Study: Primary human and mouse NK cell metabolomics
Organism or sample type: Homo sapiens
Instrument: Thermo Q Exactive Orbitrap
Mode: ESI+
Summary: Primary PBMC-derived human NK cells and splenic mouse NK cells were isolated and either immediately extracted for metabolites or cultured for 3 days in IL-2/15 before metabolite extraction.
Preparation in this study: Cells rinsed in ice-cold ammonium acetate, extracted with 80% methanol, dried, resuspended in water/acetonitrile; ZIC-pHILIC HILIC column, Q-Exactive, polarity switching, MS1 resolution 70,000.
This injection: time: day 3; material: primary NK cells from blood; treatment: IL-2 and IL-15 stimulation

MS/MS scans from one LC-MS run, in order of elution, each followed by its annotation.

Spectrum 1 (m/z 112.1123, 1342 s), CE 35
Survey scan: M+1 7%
{'67.0549','5' "C5H7+ loss of C2H7N";'93.0702','2';'95.0609','20';'95.0860','57' "C7H11+ loss of NH3";'112.1124','100' "C7H14N+ (precursor)"}
Interpretation: Ion formula C7H14N+; adduct and structure open.

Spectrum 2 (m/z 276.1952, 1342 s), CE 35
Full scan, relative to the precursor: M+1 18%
{'57.0708','10' "C4H9+";'72.0690','4';'170.0280','4';'177.1281','8' "C12H17O+ loss of C5H9NO";'178.1215','4';'189.1104','4';'194.9565','4';'205.8205','4';'233.1906','15' "C16H25O+ loss of HNCO";'234.1854','100' "C15H24NO+ loss of C2H2O";'234.2074','8'}
Interpretation: Ion formula C17H26NO2+; adduct and structure open.
Structure candidates for C17H25NO2 [M+H]+, most likely first: CC(C)(C)c1cc(C2CC(=O)N2)cc(C(C)(C)C)c1O (in silico): 0.10 | 3-(3,5-ditert-butyl-2-hydroxyphenyl)prop-2-enamide, CC(C)(C)c1cc(C=CC(N)=O)c(O)c(C(C)(C)C)c1: 0.03 | other: 0.87

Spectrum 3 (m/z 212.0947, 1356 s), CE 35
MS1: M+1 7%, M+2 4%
{'58.0660','1' "C3H8N+ loss of C4H10O4S";'72.0814','4' "C4H10N+ loss of C3H8O4S";'90.0918','13' "C4H12NO+ loss of C3H6O3S";'123.0112','9' "C3H7O3S+ loss of C4H11NO";'168.0688','4' "C5H14NO3S+ loss of C2H4O";'212.0950','100' "C7H18NO4S+ (precursor)"}
Interpretation: Ion formula C7H18NO4S+; adduct and structure open.
Structure candidates for C7H17NO4S [M+H]+, most likely first: C[N+](C)(CCO)CCCS(=O)(=O)[O-]: 0.30 | other: 0.70

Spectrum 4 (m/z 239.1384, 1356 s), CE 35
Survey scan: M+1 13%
{'56.0503','5' "C3H6N+ loss of C9H13NO3";'73.0391','3';'89.0607','4';'91.0550','4';'98.9935','3';'112.1518','3';'147.0152','4';'165.1386','25' "C10H17N2+ loss of C2H2O3";'166.1243','6' "C10H16NO+ loss of C2H3NO2";'176.1078','7' "C11H14NO+ loss of CH5NO2";'193.1336','100' "C11H17N2O+ loss of CH2O2";'194.1190','4' "C11H16NO2+ loss of CH3NO";'212.1273','18' "C11H18NO3+ loss of HCN";'221.1271','3';'236.0269','4';'239.1382','20' "C12H19N2O3+ (precursor)"}
Interpretation: Ion formula C12H19N2O3+; adduct and structure open.
Structure candidates for C12H18N2O3 [M+H]+, most likely first: O=C(O)C1C2CNCC(C2)C2CCCC(=O)N21: 0.04 | 2-amino-6-(2-formyl-5-methylpyrrol-1-yl)hexanoic acid, Cc1ccc(C=O)n1CCCCC(N)C(=O)O (in silico): 0.04 | O=C(O)C1CC2(CN1)CC1(CCCC1)NC2=O: 0.03 | other: 0.89

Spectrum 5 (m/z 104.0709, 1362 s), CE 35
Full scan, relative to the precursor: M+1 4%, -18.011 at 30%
{'58.0661','100' "C3H8N+ loss of CH2O2";'62.9299','24';'86.0608','65' "C4H8NO+ loss of H2O";'104.0710','33' "C4H10NO2+ (precursor)"}
Interpretation: Ion formula C4H10NO2+; adduct and structure open.
Structure candidates for C4H9NO2 [M+H]+, most likely first: 3-amino-1-hydroxybutan-2-one, CC(N)C(=O)CO: 0.08 | N-(2-hydroxypropan-2-yl)formamide, CC(C)(O)NC=O: 0.04 | CN1CC(O)(O)C1 (in silico): 0.03 | other: 0.85

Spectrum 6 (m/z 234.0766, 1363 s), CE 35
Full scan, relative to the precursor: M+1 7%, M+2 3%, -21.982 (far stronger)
{'112.0736','24' "C4H11NNaO+ loss of C3H6O3S";'144.9930','100' "C3H6NaO3S+ loss of C4H11NO";'234.0766','32' "C7H17NNaO4S+ (precursor)"}
Interpretation: C7H17NNaO4S+; most likely C7H17NO4S as [M+Na]+. No structure assigned. Likely class: Organic sulfonic acids and derivatives.
Structure candidates for C7H17NO4S [M+Na]+, most likely first: C[N+](C)(CCO)CCCS(=O)(=O)[O-]: 0.33 | other: 0.67

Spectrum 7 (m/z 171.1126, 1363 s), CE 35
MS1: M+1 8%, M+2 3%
{'72.0451','7' "C3H6NO+ loss of C5H9NO";'83.0861','2';'89.0714','9' "C3H9N2O+ loss of C5H6O";'108.0811','2';'114.0915','2';'125.1075','52' "C7H13N2+ loss of CH2O2";'126.0918','3' "C7H12NO+ loss of CH3NO";'138.9041','1';'142.0859','3' "C7H12NO2+ loss of CH3N";'154.0858','3' "C8H12NO2+ loss of NH3";'171.1128','100' "C8H15N2O2+ (precursor)"}
Interpretation: Ion formula C8H15N2O2+; adduct and structure open.

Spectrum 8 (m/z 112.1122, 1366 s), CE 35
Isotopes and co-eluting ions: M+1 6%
{'55.9753','1';'67.0550','5' "C5H7+ loss of C2H7N";'67.0700','1';'71.0860','1';'78.0368','1';'93.0703','2';'95.0609','21';'95.0860','62' "C7H11+ loss of NH3";'97.0895','1';'112.1124','100' "C7H14N+ (precursor)"}
Interpretation: Ion formula C7H14N+; adduct and structure open.

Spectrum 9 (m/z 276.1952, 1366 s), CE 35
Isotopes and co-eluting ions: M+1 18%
{'57.0708','9' "C4H9+";'80.0897','5';'176.8672','5';'177.1280','8' "C12H17O+ loss of C5H9NO";'233.1909','21' "C16H25O+ loss of HNCO";'234.1852','100' "C15H24NO+ loss of C2H2O";'234.2065','6'}
Interpretation: Ion formula C17H26NO2+; adduct and structure open.

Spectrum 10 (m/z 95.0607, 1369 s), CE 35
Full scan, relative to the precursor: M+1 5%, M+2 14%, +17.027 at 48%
{'62.0296','2';'67.0550','8';'68.0501','17' "C4H6N+ loss of HCN";'93.0703','2';'95.0608','100' "C5H7N2+ (precursor)"}
Interpretation: C5H7N2+; most likely C5H6N2 as [M+H]+. No structure assigned.
Structure candidates for C5H6N2 [M+H]+, most likely first: 2-methylpyrazine, Cc1cnccn1: 0.21 | other: 0.79

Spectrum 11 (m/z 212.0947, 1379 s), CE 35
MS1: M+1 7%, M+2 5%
{'58.0661','1' "C3H8N+ loss of C4H10O4S";'59.0499','1' "C3H7O+ loss of C4H11NO3S";'72.0814','4' "C4H10N+ loss of C3H8O4S";'88.0762','1' "C4H10NO+ loss of C3H8O3S";'90.0918','12' "C4H12NO+ loss of C3H6O3S";'123.0112','9' "C3H7O3S+ loss of C4H11NO";'168.0690','4' "C5H14NO3S+ loss of C2H4O";'212.0950','100' "C7H18NO4S+ (precursor)"}
Interpretation: Ion formula C7H18NO4S+; adduct and structure open. Likely class: Organic sulfonic acids and derivatives.

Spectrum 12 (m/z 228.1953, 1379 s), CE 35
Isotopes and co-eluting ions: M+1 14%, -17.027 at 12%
{'67.0550','28' "C5H7+ loss of C8H19NO2";'69.0706','16' "C5H9+ loss of C8H17NO2";'79.0549','5' "C6H7+ loss of C7H19NO2";'81.0705','40' "C6H9+ loss of C7H17NO2";'83.0861','37' "C6H11+ loss of C7H15NO2";'93.0704','10' "C7H9+ loss of C6H17NO2";'95.0860','100' "C7H11+ loss of C6H15NO2";'97.0653','6' "C6H9O+ loss of C7H17NO";'97.1016','21' "C7H13+ loss of C6H13NO2";'107.0859','5' "C8H11+ loss of C5H15NO2";'109.1015','58' "C8H13+ loss of C5H13NO2";'111.0810','6' "C7H11O+ loss of C6H15NO";'119.0859','9' "C9H11+ loss of C4H15NO2";'123.1171','8' "C9H15+ loss of C4H11NO2";'133.1013','13' "C10H13+ loss of C3H13NO2";'137.0964','5';'147.1171','5' "C11H15+ loss of C2H11NO2";'175.1482','18' "C13H19+ loss of 2 H2O + NH3"}
Interpretation: Ion formula C13H26NO2+; adduct and structure open.

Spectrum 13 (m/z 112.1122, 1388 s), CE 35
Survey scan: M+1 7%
{'67.0549','6' "C5H7+ loss of C2H7N";'93.0705','2';'95.0609','3';'95.0860','60' "C7H11+ loss of NH3";'112.1124','100' "C7H14N+ (precursor)"}
Interpretation: Ion formula C7H14N+; adduct and structure open.

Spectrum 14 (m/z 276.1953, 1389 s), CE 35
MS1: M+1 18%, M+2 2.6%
{'57.0706','7' "C4H9+";'161.0963','5' "C11H13O+ loss of C6H13NO";'163.1122','2';'177.1277','9' "C12H17O+ loss of C5H9NO";'217.1585','3';'233.1902','17' "C16H25O+ loss of HNCO";'234.1853','100' "C15H24NO+ loss of C2H2O";'234.2105','2';'259.1695','1';'276.1970','1' "C17H26NO2+ (precursor)"}
Interpretation: Ion formula C17H26NO2+; adduct and structure open.

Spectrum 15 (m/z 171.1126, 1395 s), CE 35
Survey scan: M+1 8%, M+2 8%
{'72.0451','9' "C3H6NO+ loss of C5H9NO";'83.0861','4' "C6H11+ loss of C2H4N2O2";'89.0714','14' "C3H9N2O+ loss of C5H6O";'108.0815','2';'114.0916','8' "C6H12NO+ loss of C2H3NO";'125.1075','51' "C7H13N2+ loss of CH2O2";'126.0915','11' "C7H12NO+ loss of CH3NO";'134.8286','1';'142.0863','6' "C7H12NO2+ loss of CH3N";'146.0807','1';'153.1023','4' "C8H13N2O+ loss of H2O";'154.0861','6' "C8H12NO2+ loss of NH3";'171.1128','100' "C8H15N2O2+ (precursor)"}
Interpretation: Ion formula C8H15N2O2+; adduct and structure open.

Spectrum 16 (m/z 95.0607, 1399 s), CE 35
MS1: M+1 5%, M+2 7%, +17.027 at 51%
{'54.0347','2' "C3H4N+ loss of C2H3N";'55.0549','1' "C4H7+ loss of CN2";'67.0549','13';'68.0501','15' "C4H6N+ loss of HCN";'93.0703','3';'95.0608','100' "C5H7N2+ (precursor)"}
Interpretation: C5H7N2+; most likely C5H6N2 as [M+H]+. No structure assigned.
Structure candidates for C5H6N2 [M+H]+, most likely first: 2-methylpyrazine, Cc1cnccn1: 0.21 | other: 0.79

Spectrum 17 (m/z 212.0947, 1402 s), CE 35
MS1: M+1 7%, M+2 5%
{'58.0661','1' "C3H8N+ loss of C4H10O4S";'72.0814','5' "C4H10N+ loss of C3H8O4S";'90.0918','12' "C4H12NO+ loss of C3H6O3S";'123.0112','9' "C3H7O3S+ loss of C4H11NO";'168.0689','5' "C5H14NO3S+ loss of C2H4O";'212.0950','100' "C7H18NO4S+ (precursor)"}
Interpretation: Ion formula C7H18NO4S+; adduct and structure open.
Structure candidates for C7H17NO4S [M+H]+, most likely first: C[N+](C)(CCO)CCCS(=O)(=O)[O-]: 0.30 | other: 0.70

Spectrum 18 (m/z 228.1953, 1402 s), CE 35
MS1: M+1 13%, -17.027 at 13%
{'55.0552','5' "C4H7+ loss of C9H19NO2";'67.0550','21' "C5H7+ loss of C8H19NO2";'69.0705','18' "C5H9+ loss of C8H17NO2";'81.0705','45' "C6H9+ loss of C7H17NO2";'83.0861','39' "C6H11+ loss of C7H15NO2";'93.0708','10' "C7H9+ loss of C6H17NO2";'95.0860','100' "C7H11+ loss of C6H15NO2";'97.0656','7' "C6H9O+ loss of C7H17NO";'97.1017','18' "C7H13+ loss of C6H13NO2";'107.0860','6' "C8H11+ loss of C5H15NO2";'109.1016','53' "C8H13+ loss of C5H13NO2";'111.0814','6' "C7H11O+ loss of C6H15NO";'119.0859','12' "C9H11+ loss of C4H15NO2";'123.1173','9' "C9H15+ loss of C4H11NO2";'133.1015','10' "C10H13+ loss of C3H13NO2";'147.1170','6' "C11H15+ loss of C2H11NO2";'175.1483','21' "C13H19+ loss of 2 H2O + NH3";'193.1596','8' "C13H21O+ loss of H2O + NH3"}
Interpretation: Ion formula C13H26NO2+; adduct and structure open.

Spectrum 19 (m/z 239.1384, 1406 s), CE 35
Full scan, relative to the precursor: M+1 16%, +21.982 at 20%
{'54.0658','3';'56.0504','3';'75.0783','3';'80.0896','3';'148.1122','5' "C10H14N+ loss of C2H5NO3";'164.1071','3';'165.1388','19' "C10H17N2+ loss of C2H2O3";'166.1236','4';'193.1337','100' "C11H17N2O+ loss of CH2O2";'212.1283','15' "C11H18NO3+ loss of HCN";'228.8237','3';'239.1388','26' "C12H19N2O3+ (precursor)"}
Interpretation: Ion formula C12H19N2O3+; adduct and structure open.
Structure candidates for C12H18N2O3 [M+H]+, most likely first: O=C(O)C1C2CNCC(C2)C2CCCC(=O)N21: 0.04 | 2-amino-6-(2-formyl-5-methylpyrrol-1-yl)hexanoic acid, Cc1ccc(C=O)n1CCCCC(N)C(=O)O (in silico): 0.04 | O=C(O)C1CC2(CN1)CC1(CCCC1)NC2=O: 0.03 | other: 0.89

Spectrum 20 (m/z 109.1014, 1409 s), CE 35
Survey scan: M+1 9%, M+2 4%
{'57.9472','5';'62.9446','7';'67.0550','91' "C5H7+ loss of C3H6";'74.0463','7';'79.0551','6' "C6H7+ loss of C2H6";'81.0706','39' "C6H9+ loss of C2H4";'109.1014','100' "C8H13+ (precursor)"}
Interpretation: Ion formula C8H13+; adduct and structure open.

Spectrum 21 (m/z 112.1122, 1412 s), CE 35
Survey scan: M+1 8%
{'67.0549','6' "C5H7+ loss of C2H7N";'93.0703','2';'95.0609','5';'95.0859','59' "C7H11+ loss of NH3";'112.1123','100' "C7H14N+ (precursor)"}
Interpretation: Ion formula C7H14N+; adduct and structure open.

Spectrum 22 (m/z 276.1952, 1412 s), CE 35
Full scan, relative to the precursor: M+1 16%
{'50.9341','1';'57.0707','9' "C4H9+";'161.0965','5' "C11H13O+ loss of C6H13NO";'163.1132','2';'177.1274','7' "C12H17O+ loss of C5H9NO";'217.1591','3';'233.1900','17' "C16H25O+ loss of HNCO";'234.1628','2';'234.1853','100' "C15H24NO+ loss of C2H2O"}
Interpretation: Ion formula C17H26NO2+; adduct and structure open.

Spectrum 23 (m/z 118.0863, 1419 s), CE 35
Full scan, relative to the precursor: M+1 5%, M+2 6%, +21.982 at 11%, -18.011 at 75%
{'53.9021','3';'57.0711','3' "C4H9+ loss of CH3NO2";'58.0661','7' "C3H8N+ loss of C2H4O2";'59.0738','5';'102.9423','3';'118.0866','100' "C5H12NO2+ (precursor)"}
Interpretation: Ion formula C5H12NO2+; adduct and structure open.

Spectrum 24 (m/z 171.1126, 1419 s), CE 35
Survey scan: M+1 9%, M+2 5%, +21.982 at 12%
{'50.0311','1';'54.0435','1';'72.0452','9' "C3H6NO+ loss of C5H9NO";'83.0861','4' "C6H11+ loss of C2H4N2O2";'89.0716','15' "C3H9N2O+ loss of C5H6O";'97.0818','1';'108.0811','3' "C7H10N+ loss of CH5NO2";'114.0917','6' "C6H12NO+ loss of C2H3NO";'125.1075','44' "C7H13N2+ loss of CH2O2";'126.0918','7' "C7H12NO+ loss of CH3NO";'142.0864','7' "C7H12NO2+ loss of CH3N";'143.1178','1';'153.1024','3' "C8H13N2O+ loss of H2O";'154.0858','8' "C8H12NO2+ loss of NH3";'171.1128','100' "C8H15N2O2+ (precursor)"}
Interpretation: Ion formula C8H15N2O2+; adduct and structure open.

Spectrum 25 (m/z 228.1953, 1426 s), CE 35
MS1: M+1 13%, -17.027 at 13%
{'67.0550','26' "C5H7+ loss of C8H19NO2";'69.0708','15' "C5H9+ loss of C8H17NO2";'81.0705','35' "C6H9+ loss of C7H17NO2";'83.0861','38' "C6H11+ loss of C7H15NO2";'91.0553','7' "C7H7+ loss of C6H19NO2";'93.0708','10' "C7H9+ loss of C6H17NO2";'95.0860','100' "C7H11+ loss of C6H15NO2";'97.0655','7' "C6H9O+ loss of C7H17NO";'97.1014','20' "C7H13+ loss of C6H13NO2";'107.0860','5' "C8H11+ loss of C5H15NO2";'109.1015','57' "C8H13+ loss of C5H13NO2";'111.0809','6' "C7H11O+ loss of C6H15NO";'119.0861','12' "C9H11+ loss of C4H15NO2";'123.1177','10' "C9H15+ loss of C4H11NO2";'133.1016','10' "C10H13+ loss of C3H13NO2";'137.0965','8';'175.1479','21' "C13H19+ loss of 2 H2O + NH3";'193.1595','6' "C13H21O+ loss of H2O + NH3"}
Interpretation: Ion formula C13H26NO2+; adduct and structure open.

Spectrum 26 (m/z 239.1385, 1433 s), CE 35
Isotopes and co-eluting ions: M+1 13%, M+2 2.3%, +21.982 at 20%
{'165.1384','19' "C10H17N2+ loss of C2H2O3";'166.1229','4';'176.1078','6' "C11H14NO+ loss of CH5NO2";'193.1338','100' "C11H17N2O+ loss of CH2O2";'193.8577','4';'212.1286','14' "C11H18NO3+ loss of HCN";'221.1302','5' "C12H17N2O2+ loss of H2O";'239.1376','18' "C12H19N2O3+ (precursor)"}
Interpretation: Ion formula C12H19N2O3+; adduct and structure open. Likely class: Carboxylic acids and derivatives.
Structure candidates for C12H18N2O3 [M+H]+, most likely first: O=C(O)C1C2CNCC(C2)C2CCCC(=O)N21: 0.04 | 2-amino-6-(2-formyl-5-methylpyrrol-1-yl)hexanoic acid, Cc1ccc(C=O)n1CCCCC(N)C(=O)O (in silico): 0.04 | O=C(O)C1CC2(CN1)CC1(CCCC1)NC2=O: 0.03 | other: 0.89

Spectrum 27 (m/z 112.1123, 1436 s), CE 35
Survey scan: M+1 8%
{'67.0549','6' "C5H7+ loss of C2H7N";'93.0705','1';'95.0612','2';'95.0860','59' "C7H11+ loss of NH3";'112.1124','100' "C7H14N+ (precursor)"}
Interpretation: Ion formula C7H14N+; adduct and structure open.

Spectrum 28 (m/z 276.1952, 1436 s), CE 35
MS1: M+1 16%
{'57.0707','9' "C4H9+";'161.0969','4' "C11H13O+ loss of C6H13NO";'163.1130','2';'177.1274','9' "C12H17O+ loss of C5H9NO";'217.1586','2';'233.1898','19' "C16H25O+ loss of HNCO";'234.1636','2';'234.1852','100' "C15H24NO+ loss of C2H2O"}
Interpretation: Ion formula C17H26NO2+; adduct and structure open.

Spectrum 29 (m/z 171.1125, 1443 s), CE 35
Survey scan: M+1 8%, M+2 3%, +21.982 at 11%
{'71.0500','1';'72.0451','10' "C3H6NO+ loss of C5H9NO";'80.8965','1';'83.0861','5' "C6H11+ loss of C2H4N2O2";'89.0714','15' "C3H9N2O+ loss of C5H6O";'108.0811','3' "C7H10N+ loss of CH5NO2";'114.0919','9' "C6H12NO+ loss of C2H3NO";'125.1076','47' "C7H13N2+ loss of CH2O2";'126.0916','10' "C7H12NO+ loss of CH3NO";'142.0863','7' "C7H12NO2+ loss of CH3N";'153.1021','3' "C8H13N2O+ loss of H2O";'154.0864','8' "C8H12NO2+ loss of NH3";'171.1129','100' "C8H15N2O2+ (precursor)"}
Interpretation: Ion formula C8H15N2O2+; adduct and structure open.
